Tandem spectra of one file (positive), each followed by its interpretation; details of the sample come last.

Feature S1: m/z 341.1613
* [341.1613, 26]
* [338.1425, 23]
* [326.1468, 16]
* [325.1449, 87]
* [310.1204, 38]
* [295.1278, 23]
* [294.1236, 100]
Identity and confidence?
Unknown.

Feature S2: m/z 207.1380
* [207.1382, 75] C13H19O2+ precursor
* [189.1276, 36] C13H17O+ loss of H2O
* [165.1276, 31] C11H17O+ loss of C2H2O
* [165.0909, 26] C10H13O2+ loss of C3H6
* [161.1328, 28] C12H17+ loss of CH2O2
* [153.0913, 72] C9H13O2+ loss of C4H6
* [151.0750, 18] C9H11O2+ loss of C4H8
* [147.1169, 38] C11H15+ loss of C2H4O2
* [137.0963, 40] C9H13O+ loss of C4H6O
* [135.0808, 90] C9H11O+ loss of C4H8O
* [125.0961, 21] C8H13O+ loss of C5H6O
* [125.0600, 100] C7H9O2+ loss of C6H10
* [123.0807, 44] C8H11O+ loss of C5H8O
* [95.0861, 27] C7H11+
* [83.0497, 21] C5H7O+
* [73.0657, 23] C4H9O+
* [72.8754, 21]
* [55.0550, 22] C4H7+
Identity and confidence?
The ion is C13H19O2+.

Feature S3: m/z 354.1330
* [354.1337, 100] C20H20NO5+ precursor
* [336.1229, 3] C20H18NO4+ loss of H2O
* [305.0804, 1]
* [293.0812, 1] C18H13O4+ loss of C2H7NO
* [275.0701, 5] C18H11O3+ loss of C2H9NO2
* [265.0859, 2] C17H13O3+ loss of C3H7NO2
* [247.0752, 3] C17H11O2+
* [235.0753, 1] C16H11O2+
* [206.0812, 5] C11H12NO3+
* [190.0865, 1] C11H12NO2+
* [189.0786, 25] C11H11NO2+•
* [188.0707, 23] C11H10NO2+
* [177.0786, 1]
* [175.0387, 1] C10H7O3+
* [165.0547, 4] C9H9O3+
* [149.0599, 13] C9H9O2+
* [135.0442, 2] C8H7O2+
* [119.0493, 1] C8H7O+
What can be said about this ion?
[M+H]+, C20H19NO5, CN1CCc2cc3c(cc2C(=O)Cc2ccc4c(c2C1)OCO4)OCO3, Protopine [level 2] Regioisomers cannot be ruled out by MS2.

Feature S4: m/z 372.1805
* [372.1792, 4] C21H26NO5+ precursor
* [354.1701, 100] C21H24NO4+ loss of H2O
* [339.1463, 9]
* [338.1389, 3]
* [324.1253, 6]
* [323.1517, 27] C20H21NO3+•
* [310.1448, 2]
* [308.1282, 18] C19H18NO3+ loss of C2H8O2
* [280.1334, 3]
Annotation?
Ion C21H26NO5+, likely [M+H]+ of C21H25NO5; structure open.

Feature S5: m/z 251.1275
* [233.1176, 26] C14H17O3+ loss of H2O
* [215.1070, 43] C14H15O2+ loss of 2 H2O
* [205.1231, 20] C13H17O2+ loss of CH2O2
* [191.1069, 18] C12H15O2+ loss of C2H4O2
* [187.1117, 49] C13H15O+ loss of CH2O2 + H2O
* [173.0960, 37] C12H13O+ loss of C2H6O3
* [163.1118, 100] C11H15O+ loss of C3H4O3
* [159.1174, 23] C12H15+ loss of C2H4O4
* [145.1010, 48] C11H13+
* [137.0596, 13] C8H9O2+
* [121.0651, 21] C8H9O+
* [109.0656, 16] C7H9O+
* [107.0497, 23] C7H7O+
* [105.0705, 15] C8H9+
* [93.0705, 23] C7H9+
* [81.0706, 18] C6H9+
* [79.0550, 9] C6H7+
* [59.0501, 11] C3H7O+
Which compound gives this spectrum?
The ion is C14H19O4+.

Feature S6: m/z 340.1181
* [340.1180, 72] C19H18NO5+ precursor
* [323.0914, 16] C19H15O5+ loss of NH3
* [322.1074, 3]
* [305.0809, 24] C19H13O4+ loss of H2O + NH3
* [295.0967, 4]
* [275.0703, 100] C18H11O3+ loss of CH7NO2
* [265.0858, 2]
* [247.0754, 27] C17H11O2+ loss of C2H7NO3
* [217.0645, 3]
* [163.0390, 4]
* [135.0441, 6] C8H7O2+
Identity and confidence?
The ion is C19H18NO5+.

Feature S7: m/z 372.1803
* [372.1801, 12] C21H26NO5+ precursor
* [354.1701, 100] C21H24NO4+ loss of H2O
* [341.1397, 6] C20H21O5+ loss of CH5N
* [339.1472, 7]
* [324.1226, 7]
* [323.1522, 22] C20H21NO3+•
* [310.1197, 19]
* [308.1298, 14] C19H18NO3+ loss of C2H8O2
* [296.2841, 3]
* [295.0979, 5] C18H15O4+ loss of C3H11NO
* [263.2597, 4]
* [210.1563, 4]
* [143.8143, 3]
* [50.0206, 3]
Best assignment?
Ion C21H26NO5+, likely [M+H]+ of C21H25NO5; structure open.

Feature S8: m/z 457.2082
* [209.1547, 100] C13H21O2+
* [191.1442, 6] C13H19O+
* [165.1284, 25] C11H17O+
* [159.0299, 3]
* [151.1127, 13] C10H15O+
* [149.1332, 5] C11H17+
* [149.0966, 5] C10H13O+
* [137.0969, 10] C9H13O+
* [127.0399, 5] C6H7O3+
* [121.1019, 5] C9H13+
* [109.0658, 2]
* [109.0295, 4]
* [107.0865, 4]
* [105.0193, 2]
* [97.0294, 2]
* [85.0295, 7] C4H5O2+
* [81.0346, 4] C5H5O+
* [69.0346, 3]
Which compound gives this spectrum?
The ion is C22H33O10+.
